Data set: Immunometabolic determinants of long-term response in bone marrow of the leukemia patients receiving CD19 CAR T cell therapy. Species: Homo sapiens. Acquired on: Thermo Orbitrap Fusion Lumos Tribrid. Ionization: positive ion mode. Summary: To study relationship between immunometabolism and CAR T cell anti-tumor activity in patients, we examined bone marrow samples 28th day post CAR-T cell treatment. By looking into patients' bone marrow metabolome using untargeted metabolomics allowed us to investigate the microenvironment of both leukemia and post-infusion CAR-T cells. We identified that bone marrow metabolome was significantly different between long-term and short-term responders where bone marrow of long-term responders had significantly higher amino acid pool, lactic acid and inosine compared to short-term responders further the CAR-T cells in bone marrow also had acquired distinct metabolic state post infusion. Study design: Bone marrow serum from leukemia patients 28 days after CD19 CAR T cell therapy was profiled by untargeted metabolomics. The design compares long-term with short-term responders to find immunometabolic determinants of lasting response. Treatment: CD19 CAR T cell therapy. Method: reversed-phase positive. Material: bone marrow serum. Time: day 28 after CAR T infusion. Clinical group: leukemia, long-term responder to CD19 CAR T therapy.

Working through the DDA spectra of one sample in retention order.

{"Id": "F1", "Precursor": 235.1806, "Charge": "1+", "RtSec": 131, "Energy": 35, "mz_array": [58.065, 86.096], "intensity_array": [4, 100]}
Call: Likely formula C14H22N2O ([M+H]+, ion C14H23N2O+).
Fragment ions: 86.096: C5H12N+ (loss of C9H11NO)

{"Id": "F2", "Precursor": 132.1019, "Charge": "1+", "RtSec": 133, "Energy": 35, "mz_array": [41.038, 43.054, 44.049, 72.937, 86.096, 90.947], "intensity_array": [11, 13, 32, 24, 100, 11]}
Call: Formula C6H13NO2, ion [M+H]+. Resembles Leucine (CC(C)CC(N)C(=O)O) but not peak for peak; possibly an isomer. The spectrum does not separate it from Norleucine (CCCCC(N)C(=O)O). (Organic acids and derivatives / Carboxylic acids and derivatives).
Fragment ions: 86.096: C5H12N+ (loss of CH2O2); 44.049: C2H6N+ (loss of C4H8O2); 43.054: C3H7+ (loss of C3H7NO2); 41.038: C3H5+ (loss of C3H9NO2)

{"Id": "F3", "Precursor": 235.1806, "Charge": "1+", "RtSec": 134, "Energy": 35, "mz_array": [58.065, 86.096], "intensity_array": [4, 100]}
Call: Likely formula C14H22N2O ([M+H]+, ion C14H23N2O+).
Fragment ions: 86.096: C5H12N+ (loss of C9H11NO); 58.065: C3H8N+ (loss of C11H15NO)

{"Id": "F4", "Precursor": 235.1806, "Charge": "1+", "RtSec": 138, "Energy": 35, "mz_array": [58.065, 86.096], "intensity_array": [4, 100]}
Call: Likely formula C14H22N2O ([M+H]+, ion C14H23N2O+).
Fragment ions: 86.096: C5H12N+ (loss of C9H11NO); 58.065: C3H8N+ (loss of C11H15NO)

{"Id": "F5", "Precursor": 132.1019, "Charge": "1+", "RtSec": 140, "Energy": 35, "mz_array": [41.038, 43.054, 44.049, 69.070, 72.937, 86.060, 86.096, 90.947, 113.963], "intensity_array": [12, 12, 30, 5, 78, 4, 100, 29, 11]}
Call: Likely formula C6H13NO2 ([M+H]+, ion C6H14NO2+). Likely class: Carboxylic acids and derivatives.
Candidates for C6H13NO2 [M+H]+, with the chance of each: Leucine, CC(C)CC(N)C(=O)O 0.24; Isoleucine, CCC(C)C(N)C(=O)O 0.11; Norleucine, CCCCC(N)C(=O)O 0.03; other 0.62
Fragment ions: 86.096: C5H12N+ (loss of CH2O2); 69.070: C5H9+ (loss of CH5NO2); 44.049: C2H6N+ (loss of C4H8O2); 43.054: C3H7+ (loss of C3H7NO2); 41.038: C3H5+ (loss of C3H9NO2)

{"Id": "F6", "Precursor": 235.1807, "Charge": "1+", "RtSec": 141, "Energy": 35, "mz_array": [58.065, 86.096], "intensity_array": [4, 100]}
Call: Likely formula C14H22N2O ([M+H]+, ion C14H23N2O+).
Fragment ions: 86.096: C5H12N+ (loss of C9H11NO); 58.065: C3H8N+ (loss of C11H15NO)

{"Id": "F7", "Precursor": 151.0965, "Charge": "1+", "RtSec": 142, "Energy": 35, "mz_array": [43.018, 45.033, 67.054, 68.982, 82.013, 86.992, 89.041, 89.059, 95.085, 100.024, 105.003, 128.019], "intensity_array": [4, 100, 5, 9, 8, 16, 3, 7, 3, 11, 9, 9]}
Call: Likely formula C6H14O4 ([M+H]+, ion C6H15O4+). Likely class: Organooxygen compounds.
Candidates for C6H14O4 [M+H]+, with the chance of each: Triethylene glycol, OCCOCCOCCO 0.62; other 0.38
Fragment ions: 89.059: C4H9O2+ (loss of C2H6O2); 67.054: C5H7+ (loss of CH8O4); 45.033: C2H5O+ (loss of C4H10O3); 43.018: C2H3O+ (loss of C4H12O3)

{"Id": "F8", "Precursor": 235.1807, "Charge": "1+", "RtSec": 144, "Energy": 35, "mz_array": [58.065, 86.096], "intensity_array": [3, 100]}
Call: Likely formula C14H22N2O ([M+H]+, ion C14H23N2O+).
Fragment ions: 86.096: C5H12N+ (loss of C9H11NO)

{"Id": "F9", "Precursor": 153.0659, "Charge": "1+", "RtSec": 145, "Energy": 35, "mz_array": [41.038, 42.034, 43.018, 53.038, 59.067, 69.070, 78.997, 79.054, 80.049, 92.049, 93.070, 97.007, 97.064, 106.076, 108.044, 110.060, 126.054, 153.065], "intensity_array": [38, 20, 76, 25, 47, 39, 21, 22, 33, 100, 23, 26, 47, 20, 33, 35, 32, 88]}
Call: Likely formula C7H8N2O2 ([M+H]+, ion C7H9N2O2+). Likely class: Pyridines and derivatives.
Candidates for C7H8N2O2 [M+H]+, with the chance of each: N1-Methyl-2-pyridone-5-carboxamide, Cn1cc(C(N)=O)ccc1=O 0.31; N1-Methyl-4-pyridone-3-carboxamide, Cn1ccc(=O)c(C(N)=O)c1 0.25; other 0.44
Fragment ions: 153.065: C7H9N2O2+ (precursor); 126.054: C6H8NO2+ (loss of HCN); 110.060: C6H8NO+ (loss of HNCO); 108.044: C6H6NO+ (loss of CH3NO); 97.064: C6H9O+ (loss of CN2O); 92.049: C6H6N+ (loss of CH3NO2); 80.049: C5H6N+ (loss of C2H3NO2); 79.054: C6H7+ (loss of CH2N2O2); 69.070: C5H9+ (loss of C2N2O2); 53.038: C4H5+ (loss of C3H4N2O2); 43.018: C2H3O+ (loss of C5H6N2O); 42.034: C2H4N+ (loss of C5H5NO2); 41.038: C3H5+ (loss of C4H4N2O2)

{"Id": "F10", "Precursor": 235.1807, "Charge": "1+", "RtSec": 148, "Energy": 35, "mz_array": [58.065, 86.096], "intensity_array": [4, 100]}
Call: Likely formula C14H22N2O ([M+H]+, ion C14H23N2O+).
Fragment ions: 86.096: C5H12N+ (loss of C9H11NO); 58.065: C3H8N+ (loss of C11H15NO)

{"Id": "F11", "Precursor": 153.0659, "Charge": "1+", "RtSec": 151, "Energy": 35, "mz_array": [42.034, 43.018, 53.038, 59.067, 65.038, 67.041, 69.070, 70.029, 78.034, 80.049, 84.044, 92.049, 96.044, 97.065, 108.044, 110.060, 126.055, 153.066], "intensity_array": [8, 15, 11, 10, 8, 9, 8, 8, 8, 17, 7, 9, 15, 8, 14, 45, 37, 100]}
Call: N1-Methyl-2-pyridone-5-carboxamide, Cn1cc(C(N)=O)ccc1=O or a close isomer (C7H8N2O2, [M+H]+). Likely class: Pyridines and derivatives.
Candidates for C7H8N2O2 [M+H]+, with the chance of each: N1-Methyl-2-pyridone-5-carboxamide, Cn1cc(C(N)=O)ccc1=O 0.45; other 0.55
Fragment ions: 153.066: C7H9N2O2+ (precursor); 126.055: C6H8NO2+ (loss of HCN); 110.060: C6H8NO+ (loss of HNCO); 108.044: C6H6NO+ (loss of CH3NO); 97.065: C6H9O+ (loss of CN2O); 96.044: C5H6NO+ (loss of C2H3NO); 92.049: C6H6N+ (loss of CH3NO2); 84.044: C4H6NO+ (loss of C3H3NO); 80.049: C5H6N+ (loss of C2H3NO2); 78.034: C5H4N+ (loss of C2H5NO2); 70.029: C3H4NO+ (loss of C4H5NO); 69.070: C5H9+ (loss of C2N2O2); 65.038: C5H5+ (loss of C2H4N2O2); 53.038: C4H5+ (loss of C3H4N2O2); 43.018: C2H3O+ (loss of C5H6N2O); 42.034: C2H4N+ (loss of C5H5NO2)

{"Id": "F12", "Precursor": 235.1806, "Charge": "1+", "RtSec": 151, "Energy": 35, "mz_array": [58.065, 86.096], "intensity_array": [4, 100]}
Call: Likely formula C14H22N2O ([M+H]+, ion C14H23N2O+).
Fragment ions: 86.096: C5H12N+ (loss of C9H11NO); 58.065: C3H8N+ (loss of C11H15NO)

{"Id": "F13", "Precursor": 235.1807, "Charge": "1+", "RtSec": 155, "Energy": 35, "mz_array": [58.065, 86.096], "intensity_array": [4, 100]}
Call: Likely formula C14H22N2O ([M+H]+, ion C14H23N2O+).
Fragment ions: 86.096: C5H12N+ (loss of C9H11NO)

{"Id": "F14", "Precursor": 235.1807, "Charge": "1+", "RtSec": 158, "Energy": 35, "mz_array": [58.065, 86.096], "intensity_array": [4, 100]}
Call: Likely formula C14H22N2O ([M+H]+, ion C14H23N2O+).
Fragment ions: 86.096: C5H12N+ (loss of C9H11NO)

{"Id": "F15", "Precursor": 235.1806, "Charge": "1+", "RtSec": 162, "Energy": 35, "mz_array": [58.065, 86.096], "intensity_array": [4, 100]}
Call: Likely formula C14H22N2O ([M+H]+, ion C14H23N2O+).
Fragment ions: 86.096: C5H12N+ (loss of C9H11NO); 58.065: C3H8N+ (loss of C11H15NO)

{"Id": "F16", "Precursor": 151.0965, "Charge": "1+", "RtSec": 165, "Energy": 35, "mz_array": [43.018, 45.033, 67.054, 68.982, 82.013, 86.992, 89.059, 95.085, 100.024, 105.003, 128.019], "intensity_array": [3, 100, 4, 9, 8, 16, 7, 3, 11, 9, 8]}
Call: Likely formula C6H14O4 ([M+H]+, ion C6H15O4+). Likely class: Organooxygen compounds.
Candidates for C6H14O4 [M+H]+, with the chance of each: Triethylene glycol, OCCOCCOCCO 0.62; other 0.38
Fragment ions: 89.059: C4H9O2+ (loss of C2H6O2); 67.054: C5H7+ (loss of CH8O4); 45.033: C2H5O+ (loss of C4H10O3)

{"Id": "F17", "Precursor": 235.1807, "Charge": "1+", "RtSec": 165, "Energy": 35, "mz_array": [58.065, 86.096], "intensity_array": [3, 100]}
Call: Likely formula C14H22N2O ([M+H]+, ion C14H23N2O+).
Fragment ions: 86.096: C5H12N+ (loss of C9H11NO)

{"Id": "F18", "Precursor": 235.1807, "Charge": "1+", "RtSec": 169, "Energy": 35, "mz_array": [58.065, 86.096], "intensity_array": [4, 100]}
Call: Likely formula C14H22N2O ([M+H]+, ion C14H23N2O+).
Fragment ions: 86.096: C5H12N+ (loss of C9H11NO)

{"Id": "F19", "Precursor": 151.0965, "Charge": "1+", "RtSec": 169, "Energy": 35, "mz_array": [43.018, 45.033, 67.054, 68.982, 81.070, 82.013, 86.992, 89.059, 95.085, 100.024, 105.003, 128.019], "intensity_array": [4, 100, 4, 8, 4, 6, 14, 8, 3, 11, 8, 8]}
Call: Likely formula C6H14O4 ([M+H]+, ion C6H15O4+). Likely class: Organooxygen compounds.
Candidates for C6H14O4 [M+H]+, with the chance of each: Triethylene glycol, OCCOCCOCCO 0.62; other 0.38
Fragment ions: 89.059: C4H9O2+ (loss of C2H6O2); 45.033: C2H5O+ (loss of C4H10O3)

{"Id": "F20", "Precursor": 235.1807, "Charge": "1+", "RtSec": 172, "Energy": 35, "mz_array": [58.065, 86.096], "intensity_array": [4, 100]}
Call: Likely formula C14H22N2O ([M+H]+, ion C14H23N2O+).
Fragment ions: 86.096: C5H12N+ (loss of C9H11NO)

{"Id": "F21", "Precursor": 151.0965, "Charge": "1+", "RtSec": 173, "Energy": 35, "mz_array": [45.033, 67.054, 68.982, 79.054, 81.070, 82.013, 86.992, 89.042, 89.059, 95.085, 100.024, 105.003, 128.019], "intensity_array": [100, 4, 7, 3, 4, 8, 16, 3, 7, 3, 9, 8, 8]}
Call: Likely formula C6H14O4 ([M+H]+, ion C6H15O4+).
Candidates for C6H14O4 [M+H]+, with the chance of each: Triethylene glycol, OCCOCCOCCO 0.62; other 0.38
Fragment ions: 89.059: C4H9O2+ (loss of C2H6O2); 67.054: C5H7+ (loss of CH8O4); 45.033: C2H5O+ (loss of C4H10O3)

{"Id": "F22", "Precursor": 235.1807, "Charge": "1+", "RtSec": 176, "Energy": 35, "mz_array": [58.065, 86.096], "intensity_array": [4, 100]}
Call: Likely formula C14H22N2O ([M+H]+, ion C14H23N2O+).
Fragment ions: 86.096: C5H12N+ (loss of C9H11NO)

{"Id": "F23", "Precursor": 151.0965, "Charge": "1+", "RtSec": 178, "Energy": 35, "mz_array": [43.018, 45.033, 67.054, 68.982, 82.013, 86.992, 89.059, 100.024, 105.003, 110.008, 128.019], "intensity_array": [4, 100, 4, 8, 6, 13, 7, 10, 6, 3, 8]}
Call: Likely formula C6H14O4 ([M+H]+, ion C6H15O4+). Likely class: Organooxygen compounds.
Candidates for C6H14O4 [M+H]+, with the chance of each: Triethylene glycol, OCCOCCOCCO 0.62; other 0.38
Fragment ions: 89.059: C4H9O2+ (loss of C2H6O2); 45.033: C2H5O+ (loss of C4H10O3)

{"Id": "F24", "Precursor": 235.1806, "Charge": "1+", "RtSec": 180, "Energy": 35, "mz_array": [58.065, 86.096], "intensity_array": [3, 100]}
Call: Likely formula C14H22N2O ([M+H]+, ion C14H23N2O+).
Fragment ions: 86.096: C5H12N+ (loss of C9H11NO)

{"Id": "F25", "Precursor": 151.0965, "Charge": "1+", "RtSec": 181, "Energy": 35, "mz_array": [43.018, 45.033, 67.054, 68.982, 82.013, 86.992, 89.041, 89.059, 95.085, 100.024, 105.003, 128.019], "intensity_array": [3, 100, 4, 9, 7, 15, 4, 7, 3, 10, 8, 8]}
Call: Likely formula C6H14O4 ([M+H]+, ion C6H15O4+). Likely class: Organooxygen compounds.
Candidates for C6H14O4 [M+H]+, with the chance of each: Triethylene glycol, OCCOCCOCCO 0.62; other 0.38
Fragment ions: 89.059: C4H9O2+ (loss of C2H6O2); 67.054: C5H7+ (loss of CH8O4); 45.033: C2H5O+ (loss of C4H10O3)

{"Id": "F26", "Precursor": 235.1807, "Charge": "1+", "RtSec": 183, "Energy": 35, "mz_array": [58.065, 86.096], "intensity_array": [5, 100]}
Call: Likely formula C14H22N2O ([M+H]+, ion C14H23N2O+).
Fragment ions: 86.096: C5H12N+ (loss of C9H11NO); 58.065: C3H8N+ (loss of C11H15NO)

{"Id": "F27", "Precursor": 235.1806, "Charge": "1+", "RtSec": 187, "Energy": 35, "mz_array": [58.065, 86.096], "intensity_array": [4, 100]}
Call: Likely formula C14H22N2O ([M+H]+, ion C14H23N2O+).
Fragment ions: 86.096: C5H12N+ (loss of C9H11NO); 58.065: C3H8N+ (loss of C11H15NO)

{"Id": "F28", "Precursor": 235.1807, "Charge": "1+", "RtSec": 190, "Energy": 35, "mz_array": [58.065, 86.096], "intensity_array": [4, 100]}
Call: Likely formula C14H22N2O ([M+H]+, ion C14H23N2O+).
Fragment ions: 86.096: C5H12N+ (loss of C9H11NO)

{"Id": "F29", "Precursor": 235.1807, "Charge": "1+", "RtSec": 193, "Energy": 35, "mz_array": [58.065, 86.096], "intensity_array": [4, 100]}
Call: Likely formula C14H22N2O ([M+H]+, ion C14H23N2O+).
Fragment ions: 86.096: C5H12N+ (loss of C9H11NO)
